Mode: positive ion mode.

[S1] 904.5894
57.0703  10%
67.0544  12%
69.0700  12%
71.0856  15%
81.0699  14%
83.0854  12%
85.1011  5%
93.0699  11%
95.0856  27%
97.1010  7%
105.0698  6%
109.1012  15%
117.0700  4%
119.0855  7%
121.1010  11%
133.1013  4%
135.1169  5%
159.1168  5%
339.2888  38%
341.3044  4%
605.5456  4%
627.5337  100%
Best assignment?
Fragments: 627.5337 C41H71O4+, 339.2888 C21H39O3+. phosphatidylinositol; PI 38:4; C47H83O13P; [M+NH4]+. tR 16.2 min. CE 27.5.

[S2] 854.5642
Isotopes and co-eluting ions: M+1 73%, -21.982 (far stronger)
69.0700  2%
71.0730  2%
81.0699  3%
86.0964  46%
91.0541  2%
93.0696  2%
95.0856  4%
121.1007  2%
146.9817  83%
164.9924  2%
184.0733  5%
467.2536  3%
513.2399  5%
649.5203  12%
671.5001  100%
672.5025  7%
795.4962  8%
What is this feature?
Main product ions: 795.4962 C45H73NaO8P+, 649.5203 C43H69O4+, 146.9817 C2H5NaO4P+, 86.0964 C5H12N+. C48H82NNaO8P+; most likely C48H82NO8P as [M+Na]+. No structure assigned. Likely class: Glycerophospholipids. Confidence 0.94. tR 16.2 min. CE 27.5.

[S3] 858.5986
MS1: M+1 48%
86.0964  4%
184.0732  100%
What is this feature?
C50H85NO8P+; most likely C50H84NO8P as [M+H]+. No structure assigned. Likely class: Glycerophospholipids. Confidence 0.98. tR 16.2 min. CE 27.5.

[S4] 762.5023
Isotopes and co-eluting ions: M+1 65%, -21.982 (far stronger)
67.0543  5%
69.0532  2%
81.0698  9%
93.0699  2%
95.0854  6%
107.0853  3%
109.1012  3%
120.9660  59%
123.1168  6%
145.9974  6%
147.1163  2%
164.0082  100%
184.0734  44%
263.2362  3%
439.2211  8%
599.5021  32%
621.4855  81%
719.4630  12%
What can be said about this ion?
Assigned ions: 719.4630 C39H69NaO8P+, 439.2211 C21H37NaO6P+, 164.0082 C2H8NNaO4P+, 123.1168 C9H15+, 95.0854 C7H11+, 81.0698 C6H9+. Ion formula C41H74NNaO8P+; adduct and structure open. Likely class: Glycerophospholipids. Confidence 0.94. tR 16.3 min. CE 27.5.

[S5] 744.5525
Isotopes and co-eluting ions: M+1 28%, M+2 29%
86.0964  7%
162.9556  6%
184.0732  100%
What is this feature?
C41H79NO8P+; most likely C41H78NO8P as [M+H]+. No structure assigned. Likely class: Glycerophospholipids. Confidence 1.00. tR 16.3 min. CE 27.5.

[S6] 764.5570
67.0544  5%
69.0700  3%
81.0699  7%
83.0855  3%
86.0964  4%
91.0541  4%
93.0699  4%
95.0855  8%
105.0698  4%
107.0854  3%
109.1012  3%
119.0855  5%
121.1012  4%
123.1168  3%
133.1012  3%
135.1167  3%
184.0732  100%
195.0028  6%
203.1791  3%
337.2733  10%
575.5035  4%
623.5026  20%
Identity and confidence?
Fragments: 337.2733 C21H37O3+, 119.0855 C9H11+, 95.0855 C7H11+, 81.0699 C6H9+. C44H79NO7P+; most likely C44H78NO7P as [M+H]+. No structure assigned. Likely class: Glycerophospholipids. Confidence 0.92. tR 16.3 min. CE 27.5.

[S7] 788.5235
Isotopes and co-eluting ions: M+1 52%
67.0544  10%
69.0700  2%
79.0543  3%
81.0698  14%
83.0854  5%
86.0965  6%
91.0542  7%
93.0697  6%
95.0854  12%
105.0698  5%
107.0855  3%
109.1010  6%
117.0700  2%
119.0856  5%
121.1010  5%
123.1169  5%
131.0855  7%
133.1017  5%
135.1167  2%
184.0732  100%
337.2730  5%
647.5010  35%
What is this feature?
Peaks explained: 95.0854 C7H11+, 81.0698 C6H9+, 67.0544 C5H7+. Ion formula C45H75NO8P+; adduct and structure open. Likely class: Glycerophospholipids. Confidence 1.00. tR 16.3 min. CE 27.5.

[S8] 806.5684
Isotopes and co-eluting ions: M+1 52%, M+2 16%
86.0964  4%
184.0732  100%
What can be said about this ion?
Lipid: PC 38:6 (C46H80NO8P, [M+H]+). tR 16.3 min. CE 27.5.

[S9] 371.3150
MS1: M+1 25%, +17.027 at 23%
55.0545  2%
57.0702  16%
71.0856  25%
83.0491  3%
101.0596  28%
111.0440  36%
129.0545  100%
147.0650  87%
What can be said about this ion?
Assigned ions: 147.0650 C6H11O4+, 129.0545 C6H9O3+, 111.0440 C6H7O2+. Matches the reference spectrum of Di(2-ethylhexyl) adipate. Formula C22H42O4, ion [M+H]+, structure CCCCC(CC)COC(=O)CCCCC(=O)OCC(CC)CCCC. Compound class: Lipids and lipid-like molecules > Fatty Acyls. tR 16.3 min. CE 27.5.

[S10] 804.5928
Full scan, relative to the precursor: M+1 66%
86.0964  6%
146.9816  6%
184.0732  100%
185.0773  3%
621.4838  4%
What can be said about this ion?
Main product ions: 621.4838 C34H70O7P+, 86.0964 C5H12N+. C47H83NO7P+; most likely C47H82NO7P as [M+H]+. No structure assigned. Likely class: Glycerophospholipids. Confidence 0.96. tR 16.3 min. CE 27.5.

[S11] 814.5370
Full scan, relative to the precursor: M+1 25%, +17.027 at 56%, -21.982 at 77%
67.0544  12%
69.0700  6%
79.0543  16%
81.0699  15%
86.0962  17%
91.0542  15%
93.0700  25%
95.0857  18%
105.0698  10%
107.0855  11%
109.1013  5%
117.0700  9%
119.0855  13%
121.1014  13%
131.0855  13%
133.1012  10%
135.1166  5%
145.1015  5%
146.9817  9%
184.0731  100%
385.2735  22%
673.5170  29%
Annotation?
Ion formula C45H78NNaO8P+; adduct and structure open. Likely class: Glycerophospholipids. Another ion of the same compound would help confirm this. Confidence 0.94. tR 16.3 min. CE 27.5.

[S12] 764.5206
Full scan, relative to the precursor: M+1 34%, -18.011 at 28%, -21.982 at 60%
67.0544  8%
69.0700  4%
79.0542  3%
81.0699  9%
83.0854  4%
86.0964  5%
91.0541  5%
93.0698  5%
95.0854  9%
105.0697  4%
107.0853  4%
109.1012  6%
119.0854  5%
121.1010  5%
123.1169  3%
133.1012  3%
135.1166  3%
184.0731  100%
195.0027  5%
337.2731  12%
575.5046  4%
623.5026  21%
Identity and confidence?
Fragments: 337.2731 C21H37O3+, 95.0854 C7H11+, 81.0699 C6H9+. Ion formula C43H75NO8P+; adduct and structure open. Likely class: Glycerophospholipids. Confidence 1.00. tR 16.4 min. CE 27.5.

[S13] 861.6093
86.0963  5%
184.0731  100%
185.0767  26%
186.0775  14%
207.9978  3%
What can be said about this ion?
Unassigned. tR 16.4 min. CE 27.5.

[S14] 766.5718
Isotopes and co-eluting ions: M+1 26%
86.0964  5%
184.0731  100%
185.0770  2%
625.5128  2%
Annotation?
ether phosphatidylcholine; PC O-36:5; C44H80NO7P; [M+H]+. tR 16.4 min. CE 27.5.

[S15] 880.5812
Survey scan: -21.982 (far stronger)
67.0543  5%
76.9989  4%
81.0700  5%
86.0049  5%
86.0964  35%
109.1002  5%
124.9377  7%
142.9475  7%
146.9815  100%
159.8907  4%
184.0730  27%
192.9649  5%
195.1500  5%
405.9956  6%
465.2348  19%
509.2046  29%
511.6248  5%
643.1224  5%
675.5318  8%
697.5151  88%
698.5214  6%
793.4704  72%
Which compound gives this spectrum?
Fragments: 509.2046 C27H35NaO6P+, 146.9815 C2H5NaO4P+, 86.0964 C5H12N+, 67.0543 C5H7+. C50H84NNaO8P+; most likely C50H84NO8P as [M+Na]+. No structure assigned. Likely class: Glycerophospholipids. Confidence 0.90. tR 16.4 min. CE 27.5.

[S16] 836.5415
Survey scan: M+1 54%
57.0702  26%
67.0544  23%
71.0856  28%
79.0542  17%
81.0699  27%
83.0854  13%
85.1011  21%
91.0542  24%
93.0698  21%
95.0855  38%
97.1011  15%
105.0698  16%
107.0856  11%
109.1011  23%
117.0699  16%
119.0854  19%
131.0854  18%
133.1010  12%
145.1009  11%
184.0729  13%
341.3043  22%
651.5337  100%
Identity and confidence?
Fragments: 95.0855 C7H11+, 91.0542 C7H7+, 81.0699 C6H9+, 71.0856 C5H11+, 67.0544 C5H7+, 57.0702 C4H9+. Fragments are those of a phosphatidylserine. Mass fits PS 40:6, C46H78NO10P, as [M+H]+. tR 16.4 min. CE 27.5.

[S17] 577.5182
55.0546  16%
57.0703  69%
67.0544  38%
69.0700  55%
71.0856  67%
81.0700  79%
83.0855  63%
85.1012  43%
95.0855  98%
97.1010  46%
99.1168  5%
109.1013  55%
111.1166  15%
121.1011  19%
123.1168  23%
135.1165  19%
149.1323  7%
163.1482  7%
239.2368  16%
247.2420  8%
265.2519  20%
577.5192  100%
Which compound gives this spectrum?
Assigned ions: 95.0855 C7H11+, 81.0700 C6H9+. Ion formula C37H69O4+; adduct and structure open. Likely class: Glycerolipids. Confidence 1.00. tR 16.4 min. CE 27.5.

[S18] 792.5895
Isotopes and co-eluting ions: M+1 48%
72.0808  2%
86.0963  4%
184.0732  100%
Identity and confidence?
Lipid: PC O-38:6 (C46H82NO7P, [M+H]+). tR 16.4 min. CE 27.5.

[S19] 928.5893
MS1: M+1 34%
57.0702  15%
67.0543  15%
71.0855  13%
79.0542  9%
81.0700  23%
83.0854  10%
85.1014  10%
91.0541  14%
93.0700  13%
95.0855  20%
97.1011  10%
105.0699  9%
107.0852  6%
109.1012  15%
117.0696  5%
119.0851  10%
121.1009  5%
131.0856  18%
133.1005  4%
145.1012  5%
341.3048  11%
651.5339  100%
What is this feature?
Fragment formulas: 131.0856 C10H11+, 109.1012 C8H13+, 95.0855 C7H11+, 81.0700 C6H9+, 67.0543 C5H7+, 57.0702 C4H9+. Level 3: PI 40:6 | C49H83O13P | [M+NH4]+. tR 16.4 min. CE 27.5.

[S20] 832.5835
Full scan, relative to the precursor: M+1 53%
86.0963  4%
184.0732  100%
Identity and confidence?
C48H83NO8P+; most likely C48H82NO8P as [M+H]+. No structure assigned. Likely class: Glycerophospholipids. Confidence 1.00. tR 16.4 min. CE 27.5.

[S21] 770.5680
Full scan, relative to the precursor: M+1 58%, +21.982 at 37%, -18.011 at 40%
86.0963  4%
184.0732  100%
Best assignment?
Ion formula C43H81NO8P+; adduct and structure open. Likely class: Glycerophospholipids. Confidence 0.99. tR 16.4 min. CE 27.5.

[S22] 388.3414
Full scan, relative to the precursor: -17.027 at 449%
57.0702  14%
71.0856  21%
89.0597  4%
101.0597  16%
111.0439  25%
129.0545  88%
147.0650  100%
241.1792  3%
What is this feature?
Ion formula C22H46NO4+; adduct and structure open. Likely class: Fatty Acyls. Confidence 1.00. tR 16.5 min. CE 27.5.

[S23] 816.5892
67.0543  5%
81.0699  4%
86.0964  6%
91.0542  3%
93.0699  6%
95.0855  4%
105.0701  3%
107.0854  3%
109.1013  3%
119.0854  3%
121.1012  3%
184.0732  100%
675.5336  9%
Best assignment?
Fragments: 93.0699 C7H9+, 86.0964 C5H12N+, 81.0699 C6H9+, 67.0543 C5H7+. [M+H]+ of PC O-40:8, C48H82NO7P (rule-based lipid annotation). tR 16.5 min. CE 27.5.

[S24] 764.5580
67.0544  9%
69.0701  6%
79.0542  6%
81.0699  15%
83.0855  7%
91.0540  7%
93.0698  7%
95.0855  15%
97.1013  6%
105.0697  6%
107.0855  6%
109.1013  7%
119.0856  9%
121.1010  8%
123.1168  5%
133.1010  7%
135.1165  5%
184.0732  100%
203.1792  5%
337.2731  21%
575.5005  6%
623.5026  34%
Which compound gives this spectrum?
Fragments: 337.2731 C21H37O3+, 95.0855 C7H11+, 81.0699 C6H9+, 67.0544 C5H7+. C44H79NO7P+; most likely C44H78NO7P as [M+H]+. No structure assigned. Likely class: Glycerophospholipids. Confidence 0.91. tR 16.5 min. CE 27.5.

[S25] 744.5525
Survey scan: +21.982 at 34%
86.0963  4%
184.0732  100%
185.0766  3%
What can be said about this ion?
C41H79NO8P+; most likely C41H78NO8P as [M+H]+. No structure assigned. Likely class: Glycerophospholipids. Confidence 1.00. tR 16.5 min. CE 27.5.

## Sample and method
Mass spectrometer: Thermo Q Exactive Orbitrap
Method: positive mode
Run type: pooled QC
Sample: material: Heart; treatment: High Fat Diet; chromatography: Reversed phase; Imtakt Cadenza CD-C18 (150 x 2.1mm, 3um)
Data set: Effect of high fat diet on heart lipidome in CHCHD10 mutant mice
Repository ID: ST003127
